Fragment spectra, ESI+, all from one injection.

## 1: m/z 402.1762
175.0755;25 C11H11O2+
201.0906;26 C13H13O2+
215.0705;24 C13H11O3+
215.1066;32 C14H15O2+
219.1017;24 C13H15O3+
229.0867;28
233.0818;27
243.1020;33 C15H15O3+
247.0963;31
257.1173;27 C16H17O3+
261.0764;30
261.1116;38 C15H17O4+
271.0961;31 C16H15O4+
275.0913;41 C15H15O5+
275.1276;30 C16H19O4+
289.0704;29 C15H13O6+
289.1066;50 C16H17O5+
293.1016;35 C15H17O6+
303.0855;32 C16H15O6+ loss of C2H13NO3
303.1225;47 C17H19O5+ loss of CH9NO4
307.0805;40 C15H15O7+ loss of C3H13NO2
307.1174;39 C16H19O6+ loss of C2H9NO3
317.1021;32 C17H17O6+ loss of CH11NO3
321.0968;59 C16H17O7+ loss of C2H11NO2
321.1333;60 C17H21O6+ loss of CH7NO3
331.1172;37 C18H19O6+ loss of H9NO3
335.0758;26
335.1128;32 C17H19O7+ loss of CH9NO2
339.1075;62 C16H19O8+ loss of C2H9NO
339.1442;27 C17H23O7+ loss of CH5NO2
349.0908;52
349.1282;91 C18H21O7+ loss of 2 H2O + NH3
367.1009;95
367.1393;100 C18H23O8+ loss of H2O + NH3
385.1118;32
385.1550;42
Identity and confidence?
C18H28NO9+; most likely C18H24O9 as [M+NH4]+. No structure assigned. Confidence 0.97. RT = 3.8 min

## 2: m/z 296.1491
89.0598;2
94.0651;18 C6H8N+
103.0391;4
120.0808;2
121.0647;5 C8H9O+
132.0806;5 C9H10N+
149.0597;3
152.0705;3
164.0705;11 C9H10NO2+
166.0862;3
178.0863;68 C10H12NO2+
190.0848;2
196.0963;3
204.1012;2
206.0809;8 C11H12NO3+ loss of C4H10O2
208.0964;2
215.0547;3
218.0809;5 C12H12NO3+ loss of C3H10O2
218.1163;2
224.0919;100 C11H14NO4+ loss of C4H8O
232.0970;3
236.0915;5 C12H14NO4+ loss of C3H8O
236.1644;4
246.0756;2
246.1127;4 C14H16NO3+ loss of CH6O2
250.1064;4
250.1431;2
264.0870;6
278.1025;10
278.1389;8 C15H20NO4+ loss of H2O
278.1751;5
279.1357;4
296.1502;37 C15H22NO5+ precursor
Which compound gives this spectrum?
The ion is C15H22NO5+. Confidence 0.99. RT = 3.6 min

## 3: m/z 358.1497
89.0600;16 C4H9O2+
173.0959;21 C12H13O+
175.0752;14 C11H11O2+
189.0905;24 C12H13O2+
201.0903;17 C13H13O2+
203.0699;14
203.1062;19 C13H15O2+
217.0861;26 C13H13O3+
219.1015;16 C13H15O3+
231.1015;24 C14H15O3+
235.0959;21 C13H15O4+
245.0805;20 C14H13O4+
249.1123;23 C14H17O4+
259.0966;24 C15H15O4+ loss of CH9NO4
259.1323;20
263.0911;28 C14H15O5+ loss of C2H9NO3
277.1069;56 C15H17O5+ loss of CH7NO3
277.1425;17
280.1181;17 C14H18NO5+ loss of C2H6O3
281.1020;19 C14H17O6+ loss of C2H7NO2
287.0916;15 C16H15O5+ loss of H9NO3
287.1276;19
291.0859;14 C15H15O6+ loss of CH9NO2
295.1176;43 C15H19O6+ loss of CH5NO2
305.1014;45 C16H17O6+ loss of 2 H2O + NH3
305.1376;28
308.1133;15 C15H18NO6+ loss of CH6O2
309.0974;19 C15H17O7+ loss of CH7NO
323.1123;100 C16H19O7+ loss of H2O + NH3
323.1486;37
323.2515;43
326.1230;15 C15H20NO7+ loss of CH4O
340.1379;18 C16H22NO7+ loss of H2O
341.1237;60 C16H21O8+ loss of NH3
341.1635;15
341.2632;55
Identity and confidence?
The ion is C16H24NO8+. Confidence 1.00. RT = 3.7 min

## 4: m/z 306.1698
86.0601;1 C4H8NO+
96.0807;12 C6H10N+
110.0599;1
119.0856;2 C9H11+
143.0856;1 C11H11+
151.0753;1
173.0596;2 C11H9O2+
177.0907;1 C11H13O2+
179.0699;1 C10H11O3+
183.0652;1
191.0701;2 C11H11O3+
193.0858;1 C11H13O3+
200.1433;2 C14H18N+
205.0859;3 C12H13O3+
211.0961;1 C11H15O4+ loss of C6H9N
214.0860;3
225.1118;1
228.1040;1
228.1381;9 C15H18NO+ loss of C2H6O3
238.1232;1
253.1072;2
256.1331;12 C16H18NO2+ loss of CH6O2
260.1295;1
260.1642;4 C16H22NO2+ loss of CH2O2
262.1809;1 C16H24NO2+ loss of CO2
270.1494;1
271.1172;1
273.1357;1
274.0347;1
274.1172;1
274.1438;20 C16H20NO3+ loss of CH4O
288.1253;2
288.1592;16 C17H22NO3+ loss of H2O
289.1223;1
289.1557;1
306.1696;100 C17H24NO4+ precursor
Annotation?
C17H24NO4+; most likely C17H23NO4 as [M+H]+. No structure assigned. Confidence 0.89. RT = 3.7 min

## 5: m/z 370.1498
157.1013;20 C12H13+
195.0650;21 C10H11O4+
201.0906;21 C13H13O2+
203.1065;22 C13H15O2+
215.1068;21 C14H15O2+
229.0854;28 C14H13O3+
232.0956;21
243.1025;26 C15H15O3+
245.1179;20 C15H17O3+
247.0949;21
261.1125;29 C15H17O4+
271.1015;21
271.1317;25
274.1084;24
275.0930;20
278.1032;27 C14H16NO5+ loss of C3H8O3
289.1066;51 C16H17O5+ loss of CH7NO3
289.1432;30
292.1183;36 C15H18NO5+ loss of C2H6O3
293.1076;21
306.0980;20 C15H16NO6+ loss of C2H8O2
306.1349;26
307.1180;56 C16H19O6+ loss of CH5NO2
310.1284;20 C15H20NO6+ loss of C2H4O2
317.1020;44 C17H17O6+ loss of 2 H2O + NH3
317.1387;50
320.1137;41 C16H18NO6+ loss of CH6O2
334.1298;24
335.1131;100 C17H19O7+ loss of H2O + NH3
335.1492;51
338.1243;45 C16H20NO7+ loss of CH4O
352.1026;28
352.1411;63
353.1214;88
353.1610;29
370.1512;53 C17H24NO8+ precursor
What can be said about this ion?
The ion is C17H24NO8+. Confidence 0.99. RT = 3.7 min

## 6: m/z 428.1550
111.0442;17 C6H7O2+
199.1113;18 C14H15O+
213.0910;20 C14H13O2+
217.0865;17 C13H13O3+
227.1060;16 C15H15O2+
241.0855;18
243.1010;21 C15H15O3+
257.1176;19 C16H17O3+
259.0962;22 C15H15O4+
269.1149;17
273.1116;16 C16H17O4+
285.1124;21 C17H17O4+
287.0918;25 C16H15O5+
301.1064;30 C17H17O5+
305.1021;20 C16H17O6+
315.0864;26 C17H15O6+
315.1226;17 C18H19O5+
319.1174;25 C17H19O6+
329.1012;34 C18H17O6+ loss of CH9NO4
329.1382;33
333.0975;29 C17H17O7+ loss of C2H9NO3
347.1131;57 C18H19O7+ loss of CH7NO3
347.1507;28
357.0955;18
357.1340;24
361.0930;17 C18H17O8+ loss of CH9NO2
365.1239;53 C18H21O8+ loss of CH5NO2
375.1071;53 C19H19O8+ loss of 2 H2O + NH3
375.1453;50
378.1199;18
393.1179;100 C19H21O9+ loss of H2O + NH3
393.1578;42
410.1431;24 C19H24NO9+ loss of H2O
411.1242;44
411.1706;22
428.1533;27 C19H26NO10+ precursor
Identity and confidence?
The ion is C19H26NO10+. Confidence 0.99. RT = 3.6 min

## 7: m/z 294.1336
160.0756;6 C10H10NO+
174.0912;6 C11H12NO+
188.0706;5 C11H10NO2+
189.0784;5
202.0862;11 C12H12NO2+ loss of C3H8O3
216.1019;2
230.0813;4 C13H12NO3+ loss of C2H8O2
234.1125;7 C13H16NO3+ loss of C2H4O2
262.1073;100 C14H16NO4+ loss of CH4O
276.1232;5 C15H18NO4+ loss of H2O
294.1333;41 C15H20NO5+ precursor
Identity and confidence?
C15H20NO5+; most likely C15H19NO5 as [M+H]+. No structure assigned. Confidence 0.91. RT = 3.9 min

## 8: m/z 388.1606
159.0804;19 C11H11O+
173.0960;16 C12H13O+
201.0906;18 C13H13O2+
203.1069;17 C13H15O2+
205.0857;22 C12H13O3+
219.1013;24 C13H15O3+
229.0862;23 C14H13O3+
231.1016;23 C14H15O3+
233.0810;19
245.1177;17 C15H17O3+
247.0966;34 C14H15O4+
257.0810;17 C15H13O4+
261.1123;28 C15H17O4+
265.1075;17 C14H17O5+
275.0916;33 C15H15O5+
279.0865;19 C14H15O6+
279.1228;21 C15H19O5+
289.1071;37 C16H17O5+ loss of CH9NO4
289.1433;17
293.1015;42 C15H17O6+ loss of C2H9NO3
303.0858;17 C16H15O6+ loss of CH11NO3
307.0810;18 C15H15O7+ loss of C2H11NO2
307.1173;60 C16H19O6+ loss of CH7NO3
311.1124;18 C15H19O7+ loss of C2H7NO2
317.1020;24 C17H17O6+ loss of H9NO3
317.1390;19
321.0971;32 C16H17O7+ loss of CH9NO2
325.0911;18 C15H17O8+ loss of C2H9NO
325.1282;48 C16H21O7+ loss of CH5NO2
335.1126;70 C17H19O7+ loss of 2 H2O + NH3
335.1490;31
339.1082;23 C16H19O8+ loss of CH7NO
353.0859;26
353.1235;100 C17H21O8+ loss of H2O + NH3
353.1600;20
371.1336;39 C17H23O9+ loss of NH3
What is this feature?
C17H26NO9+; most likely C17H22O9 as [M+NH4]+. No structure assigned. Likely class: Prenol lipids. Confidence 0.96. RT = 3.8 min

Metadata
Source given for the study: environmental samples
Mass spectrometer: Q Exactive
Material: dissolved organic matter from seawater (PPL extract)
Extract: solid phase extraction (PPL), methanol
Method: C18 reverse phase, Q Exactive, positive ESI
Data set: Lab ETNP 2017 and 2018
